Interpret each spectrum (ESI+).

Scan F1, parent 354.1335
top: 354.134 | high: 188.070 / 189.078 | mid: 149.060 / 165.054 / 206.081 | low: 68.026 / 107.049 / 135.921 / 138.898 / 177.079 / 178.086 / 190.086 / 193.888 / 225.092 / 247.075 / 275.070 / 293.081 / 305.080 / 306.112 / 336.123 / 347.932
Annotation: [M+H]+, C20H19NO5, CN1CCc2cc3c(cc2C(=O)Cc2ccc4c(c2C1)OCO4)OCO3, Protopine [level 2] The isomer 3-methyl-8,10,20,22-tetraoxa-3-azapentacyclo[15.7.0.0,.0,.0,]tetracosa-1(17),5,7(11),12,18,23-hexaen-14-one (CN1Cc2cc3c(cc2CCC(=O)c2cc4c(cc2C1)OCO4)OCO3) fits about as well. Eluted at 3.2 min.
Peak assignments: m/z 149.060 C9H9O2+; m/z 165.054 C9H9O3+; m/z 178.086 C10H12NO2+; m/z 188.070 C11H10NO2+; m/z 189.078 C11H11NO2+•; m/z 190.086 C11H12NO2+; m/z 206.081 C11H12NO3+; m/z 247.075 C17H11O2+; m/z 275.070 C18H11O3+; m/z 293.081 C18H13O4+; m/z 305.080 C19H13O4+; m/z 336.123 C20H18NO4+; m/z 354.134 C20H20NO5+ (precursor)

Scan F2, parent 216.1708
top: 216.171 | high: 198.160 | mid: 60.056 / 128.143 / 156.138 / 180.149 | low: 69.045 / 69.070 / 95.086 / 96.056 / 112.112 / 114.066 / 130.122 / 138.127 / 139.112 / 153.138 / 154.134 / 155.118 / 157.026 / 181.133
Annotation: Ion C10H22N3O2+, likely [M+H]+ of C10H21N3O2; structure open. Confidence 0.83. Eluted at 2.5 min.
Peak assignments: m/z 69.045 C3H5N2+; m/z 114.066 C4H8N3O+; m/z 128.143 C8H18N+; m/z 139.112 C9H15O+; m/z 153.138 C9H17N2+; m/z 154.134 C8H16N3+; m/z 156.138 C9H18NO+; m/z 180.149 C10H18N3+; m/z 198.160 C10H20N3O+; m/z 216.171 C10H22N3O2+ (precursor)

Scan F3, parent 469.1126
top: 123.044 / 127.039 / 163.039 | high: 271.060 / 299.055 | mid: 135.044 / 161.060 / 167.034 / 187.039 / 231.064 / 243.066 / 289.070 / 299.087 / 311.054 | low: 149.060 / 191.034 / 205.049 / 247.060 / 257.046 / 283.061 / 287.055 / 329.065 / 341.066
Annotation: Ion C24H21O10+, likely [M+H]+ of C24H20O10; structure open. Confidence 0.92. Eluted at 3.0 min.
Peak assignments: m/z 123.044 C7H7O2+; m/z 127.039 C6H7O3+; m/z 135.044 C8H7O2+; m/z 161.060 C10H9O2+; m/z 163.039 C9H7O3+; m/z 167.034 C8H7O4+; m/z 187.039 C11H7O3+; m/z 191.034 C10H7O4+; m/z 205.049 C11H9O4+; m/z 231.064 C13H11O4+; m/z 243.066 C14H11O4+; m/z 247.060 C13H11O5+; m/z 271.060 C15H11O5+; m/z 289.070 C15H13O6+; m/z 299.055 C16H11O6+; m/z 311.054 C17H11O6+; m/z 329.065 C17H13O7+; m/z 341.066 C18H13O7+

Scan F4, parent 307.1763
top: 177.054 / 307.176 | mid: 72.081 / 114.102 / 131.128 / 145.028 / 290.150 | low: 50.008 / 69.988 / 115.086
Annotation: Neutral formula C15H22N4O3 ([M+H]+); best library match Feruloyl agmatine, SMILES COc1cc(C=CC(=O)NCCCCN=C(N)N)ccc1O. Eluted at 2.5 min.
Peak assignments: m/z 72.081 C4H10N+; m/z 114.102 C5H12N3+ from *CCCCN=C(N)N; m/z 131.128 C5H15N4+ from *NCCCCN=C(N)N; m/z 145.028 C9H5O2+; m/z 177.054 C10H9O3+ feruloyl acylium; m/z 307.176 C15H23N4O3+ (precursor)

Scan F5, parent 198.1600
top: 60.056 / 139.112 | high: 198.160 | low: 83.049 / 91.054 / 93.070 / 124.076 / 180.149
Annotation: Ion formula probably C10H20N3O+. Confidence 0.83. Eluted at 3.0 min.
Peak assignments: m/z 124.076 C7H10NO+; m/z 139.112 C9H15O+; m/z 198.160 C10H20N3O+ (precursor)

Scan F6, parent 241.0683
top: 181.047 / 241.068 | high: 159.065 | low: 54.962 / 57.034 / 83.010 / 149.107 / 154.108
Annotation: C9H14O6, seen as [M+Na]+; assigned to triacetin, CC(=O)OCC(COC(C)=O)OC(C)=O. Class: Glycerolipids. Confidence 0.90. Eluted at 3.0 min.
Peak assignments: m/z 57.034 C3H5O+; m/z 83.010 C2H4NaO2+; m/z 159.065 C7H11O4+; m/z 181.047 C7H10NaO4+; m/z 241.068 C9H14NaO6+ (precursor)
Candidates for C9H14O6 [M+Na]+, with the chance of each: triacetin, CC(=O)OCC(COC(C)=O)OC(C)=O (90%); other (10%)

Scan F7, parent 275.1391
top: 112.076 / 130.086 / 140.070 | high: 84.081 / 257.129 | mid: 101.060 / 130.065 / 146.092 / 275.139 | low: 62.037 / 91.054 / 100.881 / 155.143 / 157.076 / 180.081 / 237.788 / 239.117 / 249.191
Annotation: Ion C15H19N2O3+, likely [M+H]+ of C15H18N2O3; structure open. Confidence 0.96. Eluted at 2.5 min.
Peak assignments: m/z 84.081 C5H10N+; m/z 101.060 C5H9O2+; m/z 112.076 C6H10NO+; m/z 130.065 C9H8N+; m/z 130.086 C6H12NO2+; m/z 140.070 C7H10NO2+; m/z 157.076 C10H9N2+; m/z 257.129 C15H17N2O2+; m/z 275.139 C15H19N2O3+ (precursor)
Candidates for C15H18N2O3 [M+H]+, with the chance of each: O=C(O)CCCCNCC(=O)c1c[nH]c2ccccc12 (in silico) (10%); other (90%)

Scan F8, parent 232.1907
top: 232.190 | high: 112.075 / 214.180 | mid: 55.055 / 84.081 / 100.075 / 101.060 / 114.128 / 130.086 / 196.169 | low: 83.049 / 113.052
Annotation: Ion C12H26NO3+, likely [M+H]+ of C12H25NO3; structure open. Confidence 0.99. Eluted at 2.7 min.
Peak assignments: m/z 55.055 C4H7+; m/z 83.049 C5H7O+; m/z 84.081 C5H10N+; m/z 100.075 C5H10NO+; m/z 101.060 C5H9O2+; m/z 112.075 C6H10NO+; m/z 114.128 C7H16N+; m/z 130.086 C6H12NO2+; m/z 196.169 C12H22NO+; m/z 214.180 C12H24NO2+; m/z 232.190 C12H26NO3+ (precursor)

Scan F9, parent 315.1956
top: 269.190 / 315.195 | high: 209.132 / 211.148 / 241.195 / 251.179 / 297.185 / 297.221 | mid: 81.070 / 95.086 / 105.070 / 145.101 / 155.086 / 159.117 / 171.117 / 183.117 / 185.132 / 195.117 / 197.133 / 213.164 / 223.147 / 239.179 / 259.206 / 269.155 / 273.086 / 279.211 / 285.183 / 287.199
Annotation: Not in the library, but it fragments like 7beta,18-Dihydroxykaurenolide (C=C1CC23CC1CCC2C1(C)CCCC2(CO)C(=O)OC(C21)C3O) offset by -18.0106 = -H2O. That gives C20H27O3+. The formula is firmer than the structure. Eluted at 3.1 min.
Peak assignments: m/z 81.070 C6H9+; m/z 95.086 C7H11+; m/z 105.070 C8H9+; m/z 145.101 C11H13+; m/z 155.086 C12H11+; m/z 159.117 C12H15+; m/z 171.117 C13H15+; m/z 183.117 C14H15+; m/z 185.132 C14H17+; m/z 195.117 C15H15+; m/z 197.133 C15H17+; m/z 209.132 C16H17+; m/z 211.148 C16H19+; m/z 223.147 C17H19+; m/z 241.195 C18H25+; m/z 251.179 C19H23+; m/z 269.190 C19H25O+; m/z 287.199 C19H27O2+; m/z 297.185 C20H25O2+; m/z 315.195 C20H27O3+ (precursor)

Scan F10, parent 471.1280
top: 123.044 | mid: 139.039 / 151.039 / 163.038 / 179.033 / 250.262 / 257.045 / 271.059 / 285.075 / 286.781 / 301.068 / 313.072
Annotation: Composition C24H23O10+; not identified further. Confidence 0.99. Eluted at 2.7 min.
Peak assignments: m/z 123.044 C7H7O2+; m/z 139.039 C7H7O3+; m/z 151.039 C8H7O3+; m/z 163.038 C9H7O3+; m/z 179.033 C9H7O4+; m/z 257.045 C14H9O5+; m/z 271.059 C15H11O5+; m/z 285.075 C16H13O5+; m/z 313.072 C17H13O6+

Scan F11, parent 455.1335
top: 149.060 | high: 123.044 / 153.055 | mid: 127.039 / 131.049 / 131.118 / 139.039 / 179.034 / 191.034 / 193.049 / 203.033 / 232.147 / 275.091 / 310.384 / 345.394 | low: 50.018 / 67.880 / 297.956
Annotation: Ion formula probably C24H23O9+. Confidence 0.50. Eluted at 3.1 min.
Peak assignments: m/z 123.044 C7H7O2+; m/z 127.039 C6H7O3+; m/z 131.049 C9H7O+; m/z 139.039 C7H7O3+; m/z 149.060 C9H9O2+; m/z 153.055 C8H9O3+; m/z 179.034 C9H7O4+; m/z 191.034 C10H7O4+; m/z 193.049 C10H9O4+; m/z 203.033 C11H7O4+; m/z 275.091 C15H15O5+

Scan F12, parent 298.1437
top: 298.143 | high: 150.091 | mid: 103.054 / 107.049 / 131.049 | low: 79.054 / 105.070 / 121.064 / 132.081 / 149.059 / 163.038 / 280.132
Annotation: Composition C18H20NO3+; not identified further. Confidence 0.99. Eluted at 2.7 min.
Peak assignments: m/z 79.054 C6H7+; m/z 103.054 C8H7+; m/z 107.049 C7H7O+; m/z 131.049 C9H7O+; m/z 132.081 C9H10N+; m/z 150.091 C9H12NO+; m/z 163.038 C9H7O3+; m/z 298.143 C18H20NO3+ (precursor)

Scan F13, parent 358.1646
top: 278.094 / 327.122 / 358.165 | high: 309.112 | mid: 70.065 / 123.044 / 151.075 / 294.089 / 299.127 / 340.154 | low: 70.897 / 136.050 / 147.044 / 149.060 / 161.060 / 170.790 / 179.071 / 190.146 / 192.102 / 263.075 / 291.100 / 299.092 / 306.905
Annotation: Composition C20H24NO5+; not identified further. Confidence 1.00. Eluted at 2.9 min.
Peak assignments: m/z 70.065 C4H8N+; m/z 123.044 C7H7O2+; m/z 147.044 C9H7O2+; m/z 149.060 C9H9O2+; m/z 151.075 C9H11O2+; m/z 161.060 C10H9O2+; m/z 179.071 C10H11O3+; m/z 192.102 C11H14NO2+; m/z 278.094 C18H14O3+•; m/z 294.089 C18H14O4+•; m/z 299.127 C18H19O4+; m/z 309.112 C19H17O4+; m/z 327.122 C19H19O5+; m/z 340.154 C20H22NO4+; m/z 358.165 C20H24NO5+ (precursor)

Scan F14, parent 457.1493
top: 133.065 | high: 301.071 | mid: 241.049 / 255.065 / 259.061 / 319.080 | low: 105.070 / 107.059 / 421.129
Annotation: Precursor ion composition C24H25O9+; no structure assigned. Eluted at 3.1 min.
Peak assignments: m/z 133.065 C9H9O+; m/z 241.049 C14H9O4+; m/z 255.065 C15H11O4+; m/z 259.061 C14H11O5+; m/z 301.071 C16H13O6+; m/z 319.080 C16H15O7+; m/z 421.129 C24H21O7+

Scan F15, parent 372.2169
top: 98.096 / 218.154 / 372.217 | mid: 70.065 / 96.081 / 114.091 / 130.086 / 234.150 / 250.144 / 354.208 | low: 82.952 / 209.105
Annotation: Composition C22H30NO4+; not identified further. Confidence 0.95. Eluted at 3.2 min.
Peak assignments: m/z 70.065 C4H8N+; m/z 96.081 C6H10N+; m/z 98.096 C6H12N+; m/z 114.091 C6H12NO+; m/z 130.086 C6H12NO2+; m/z 218.154 C14H20NO+; m/z 234.150 C14H20NO2+; m/z 250.144 C14H20NO3+; m/z 372.217 C22H30NO4+ (precursor)

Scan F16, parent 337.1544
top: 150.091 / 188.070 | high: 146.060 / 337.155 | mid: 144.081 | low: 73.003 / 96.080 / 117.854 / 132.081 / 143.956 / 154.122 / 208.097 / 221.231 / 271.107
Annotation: Ion C20H21N2O3+, likely [M+H]+ of C20H20N2O3; structure open. Confidence 0.82. Eluted at 2.9 min.
Peak assignments: m/z 144.081 C10H10N+; m/z 146.060 C9H8NO+; m/z 150.091 C9H12NO+; m/z 188.070 C11H10NO2+; m/z 337.155 C20H21N2O3+ (precursor)

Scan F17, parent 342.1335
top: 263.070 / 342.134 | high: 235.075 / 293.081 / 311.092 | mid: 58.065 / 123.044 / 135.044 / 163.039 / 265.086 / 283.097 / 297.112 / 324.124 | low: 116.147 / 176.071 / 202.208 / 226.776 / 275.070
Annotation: Ion C19H20NO5+, likely [M+H]+ of C19H19NO5; structure open. Confidence 0.92. Eluted at 2.7 min.
Peak assignments: m/z 58.065 C3H8N+; m/z 123.044 C7H7O2+; m/z 135.044 C8H7O2+; m/z 163.039 C9H7O3+; m/z 235.075 C16H11O2+; m/z 263.070 C17H11O3+; m/z 265.086 C17H13O3+; m/z 283.097 C17H15O4+; m/z 293.081 C18H13O4+; m/z 297.112 C18H17O4+; m/z 311.092 C18H15O5+; m/z 342.134 C19H20NO5+ (precursor)

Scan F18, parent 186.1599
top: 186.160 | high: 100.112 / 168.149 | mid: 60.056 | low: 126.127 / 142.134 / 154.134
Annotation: Ion C9H20N3O+, likely [M+H]+ of C9H19N3O; structure open. Confidence 0.97. Eluted at 2.9 min.
Peak assignments: m/z 100.112 C6H14N+; m/z 142.134 C7H16N3+; m/z 168.149 C9H18N3+; m/z 186.160 C9H20N3O+ (precursor)
Candidates for C9H19N3O [M+H]+, with the chance of each: CCCCCC1CC(O)NC(=N)N1 (in silico) (14%); other (86%)

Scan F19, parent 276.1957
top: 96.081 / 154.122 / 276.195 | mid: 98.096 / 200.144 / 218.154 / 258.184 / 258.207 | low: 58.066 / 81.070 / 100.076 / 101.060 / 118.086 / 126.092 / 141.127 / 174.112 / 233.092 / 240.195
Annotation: Composition C17H26NO2+; not identified further. Confidence 1.00. Eluted at 2.7 min.
Peak assignments: m/z 96.081 C6H10N+; m/z 98.096 C6H12N+; m/z 101.060 C5H9O2+; m/z 154.122 C9H16NO+; m/z 200.144 C14H18N+; m/z 218.154 C14H20NO+; m/z 258.184 C17H24NO+; m/z 276.195 C17H26NO2+ (precursor)

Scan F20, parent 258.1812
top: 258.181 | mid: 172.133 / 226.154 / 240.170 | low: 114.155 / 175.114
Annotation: Ion formula probably C12H24N3O3+. Confidence 0.64. Eluted at 2.9 min.
Peak assignments: m/z 172.133 C9H18NO2+; m/z 226.154 C11H20N3O2+; m/z 240.170 C12H22N3O2+; m/z 258.181 C12H24N3O3+ (precursor)

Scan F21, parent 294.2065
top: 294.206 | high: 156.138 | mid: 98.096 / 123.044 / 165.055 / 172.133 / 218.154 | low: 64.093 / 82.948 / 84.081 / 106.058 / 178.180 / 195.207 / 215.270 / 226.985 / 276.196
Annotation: Ion C17H28NO3+, likely [M+H]+ of C17H27NO3; structure open. Confidence 0.90. Eluted at 2.5 min.
Peak assignments: m/z 84.081 C5H10N+; m/z 98.096 C6H12N+; m/z 123.044 C7H7O2+; m/z 156.138 C9H18NO+; m/z 165.055 C9H9O3+; m/z 172.133 C9H18NO2+; m/z 218.154 C14H20NO+; m/z 276.196 C17H26NO2+; m/z 294.206 C17H28NO3+ (precursor)

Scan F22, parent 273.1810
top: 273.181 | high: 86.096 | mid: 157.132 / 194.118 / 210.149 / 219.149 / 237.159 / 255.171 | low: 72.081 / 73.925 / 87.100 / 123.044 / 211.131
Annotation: Ion formula probably C13H25N2O4+. Confidence 0.82. Eluted at 2.4 min.
Peak assignments: m/z 72.081 C4H10N+; m/z 86.096 C5H12N+; m/z 123.044 C7H7O2+; m/z 194.118 C11H16NO2+; m/z 210.149 C12H20NO2+; m/z 219.149 C13H19N2O+; m/z 237.159 C13H21N2O2+; m/z 255.171 C13H23N2O3+; m/z 273.181 C13H25N2O4+ (precursor)

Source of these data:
Source given for the study: environmental samples
Mass spectrometer: Q Exactive
Preparation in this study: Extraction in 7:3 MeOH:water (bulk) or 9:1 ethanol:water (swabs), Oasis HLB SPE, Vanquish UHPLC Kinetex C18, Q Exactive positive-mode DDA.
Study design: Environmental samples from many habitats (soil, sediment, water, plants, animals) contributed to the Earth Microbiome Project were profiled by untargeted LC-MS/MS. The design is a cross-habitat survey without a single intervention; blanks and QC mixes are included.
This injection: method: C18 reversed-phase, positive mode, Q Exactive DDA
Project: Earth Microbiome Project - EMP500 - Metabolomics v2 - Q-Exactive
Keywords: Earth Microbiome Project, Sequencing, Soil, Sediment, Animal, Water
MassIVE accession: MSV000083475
